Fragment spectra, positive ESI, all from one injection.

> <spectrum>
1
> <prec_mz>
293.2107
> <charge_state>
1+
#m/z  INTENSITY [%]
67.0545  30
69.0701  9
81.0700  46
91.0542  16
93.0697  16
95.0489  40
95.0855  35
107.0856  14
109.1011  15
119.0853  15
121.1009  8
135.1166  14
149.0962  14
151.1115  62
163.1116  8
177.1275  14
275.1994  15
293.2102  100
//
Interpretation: The ion is C18H29O3+. It comes off at 7.4 min.
Peak assignments: 293.2102 = C18H29O3+ precursor; 275.1994 = C18H27O2+; 177.1275 = C12H17O+; 163.1116 = C11H15O+; 151.1115 = C10H15O+; 149.0962 = C10H13O+; 135.1166 = C10H15+; 121.1009 = C9H13+; 119.0853 = C9H11+; 109.1011 = C8H13+; 107.0856 = C8H11+; 95.0855 = C7H11+; 95.0489 = C6H7O+; 93.0697 = C7H9+; 91.0542 = C7H7+; 81.0700 = C6H9+; 69.0701 = C5H9+; 67.0545 = C5H7+

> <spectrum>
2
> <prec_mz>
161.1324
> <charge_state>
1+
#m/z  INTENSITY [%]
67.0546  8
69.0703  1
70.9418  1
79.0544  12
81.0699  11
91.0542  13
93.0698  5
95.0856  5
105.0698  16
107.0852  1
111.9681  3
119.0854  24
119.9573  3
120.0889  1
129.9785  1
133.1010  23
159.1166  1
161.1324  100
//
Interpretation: The ion is C12H17+. It comes off at 7.4 min.
Peak assignments: 161.1324 = C12H17+ precursor; 133.1010 = C10H13+; 119.0854 = C9H11+; 105.0698 = C8H9+; 95.0856 = C7H11+; 93.0698 = C7H9+; 91.0542 = C7H7+; 81.0699 = C6H9+; 79.0544 = C6H7+; 69.0703 = C5H9+; 67.0546 = C5H7+

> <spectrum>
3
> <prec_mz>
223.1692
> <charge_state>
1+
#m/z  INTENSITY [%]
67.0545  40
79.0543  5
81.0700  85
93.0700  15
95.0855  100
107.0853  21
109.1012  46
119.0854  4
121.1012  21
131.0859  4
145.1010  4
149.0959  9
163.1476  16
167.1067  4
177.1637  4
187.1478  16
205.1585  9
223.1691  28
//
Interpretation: The ion is C14H23O2+. It comes off at 7.5 min.
Peak assignments: 223.1691 = C14H23O2+ precursor; 205.1585 = C14H21O+; 187.1478 = C14H19+; 167.1067 = C10H15O2+; 163.1476 = C12H19+; 149.0959 = C10H13O+; 145.1010 = C11H13+; 121.1012 = C9H13+; 109.1012 = C8H13+; 107.0853 = C8H11+; 95.0855 = C7H11+; 93.0700 = C7H9+; 81.0700 = C6H9+; 79.0543 = C6H7+; 67.0545 = C5H7+

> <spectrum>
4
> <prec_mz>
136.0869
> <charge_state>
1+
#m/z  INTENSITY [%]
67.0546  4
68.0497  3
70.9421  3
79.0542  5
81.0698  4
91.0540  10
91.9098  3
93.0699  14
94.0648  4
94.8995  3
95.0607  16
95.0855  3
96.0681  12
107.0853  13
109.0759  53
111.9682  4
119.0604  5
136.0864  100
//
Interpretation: The ion is C7H10N3+. It comes off at 7.7 min.
Peak assignments: 136.0864 = C7H10N3+ precursor; 119.0604 = C7H7N2+; 109.0759 = C6H9N2+; 95.0607 = C5H7N2+; 94.0648 = C6H8N+; 81.0698 = C6H9+; 79.0542 = C6H7+; 68.0497 = C4H6N+; 67.0546 = C5H7+

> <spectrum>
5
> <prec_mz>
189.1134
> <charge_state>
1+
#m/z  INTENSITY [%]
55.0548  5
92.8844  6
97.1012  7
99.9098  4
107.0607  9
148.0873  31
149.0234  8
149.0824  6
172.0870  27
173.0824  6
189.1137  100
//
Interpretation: The ion is C10H13N4+. It comes off at 7.7 min.
Peak assignments: 189.1137 = C10H13N4+ precursor; 173.0824 = C9H9N4+; 172.0870 = C10H10N3+; 149.0824 = C7H9N4+; 148.0873 = C8H10N3+; 107.0607 = C6H7N2+; 55.0548 = C4H7+

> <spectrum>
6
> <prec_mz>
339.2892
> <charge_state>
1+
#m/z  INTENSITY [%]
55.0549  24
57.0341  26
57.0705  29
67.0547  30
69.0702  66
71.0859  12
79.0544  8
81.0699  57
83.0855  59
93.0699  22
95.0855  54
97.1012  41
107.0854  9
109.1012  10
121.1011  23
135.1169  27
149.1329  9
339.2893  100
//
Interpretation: C21H39O3+; most likely C21H40O4 as [M+H-H2O]+. No structure assigned. It comes off at 7.8 min.
Peak assignments: 339.2893 = C21H39O3+ precursor; 149.1329 = C11H17+; 135.1169 = C10H15+; 121.1011 = C9H13+; 109.1012 = C8H13+; 107.0854 = C8H11+; 97.1012 = C7H13+; 95.0855 = C7H11+; 93.0699 = C7H9+; 83.0855 = C6H11+; 81.0699 = C6H9+; 79.0544 = C6H7+; 71.0859 = C5H11+; 69.0702 = C5H9+; 67.0547 = C5H7+; 57.0705 = C4H9+; 57.0341 = C3H5O+; 55.0549 = C4H7+

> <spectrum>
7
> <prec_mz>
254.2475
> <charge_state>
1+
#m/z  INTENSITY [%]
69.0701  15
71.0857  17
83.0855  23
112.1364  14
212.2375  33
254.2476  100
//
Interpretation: The ion is C16H32NO+. It comes off at 7.8 min.
Peak assignments: 254.2476 = C16H32NO+ precursor; 212.2375 = C14H30N+; 83.0855 = C6H11+; 71.0857 = C5H11+; 69.0701 = C5H9+

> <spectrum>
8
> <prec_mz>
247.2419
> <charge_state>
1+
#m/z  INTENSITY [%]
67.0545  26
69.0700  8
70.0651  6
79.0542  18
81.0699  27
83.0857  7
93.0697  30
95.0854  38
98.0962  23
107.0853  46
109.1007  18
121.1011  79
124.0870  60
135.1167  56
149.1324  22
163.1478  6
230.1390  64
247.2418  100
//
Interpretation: The ion is C18H31+. It comes off at 7.8 min.
Peak assignments: 247.2418 = C18H31+ precursor; 163.1478 = C12H19+; 149.1324 = C11H17+; 135.1167 = C10H15+; 121.1011 = C9H13+; 109.1007 = C8H13+; 107.0853 = C8H11+; 95.0854 = C7H11+; 93.0697 = C7H9+; 83.0857 = C6H11+; 81.0699 = C6H9+; 79.0542 = C6H7+; 69.0700 = C5H9+; 67.0545 = C5H7+

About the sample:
Source given for the study: C57BL/6N
MS platform: Q Exactive
Sample metadata: latitude and longitude as deposited: 42.06 N, 87.67 W; method: C18 reverse phase, positive mode, Q Exactive; time: post stress; material: control food; extract: methanol-water (1:1)
Title: ONR Primary - Stool
Tags: sleep, GNPS, ONR, Stool, Metabolomics
Accession: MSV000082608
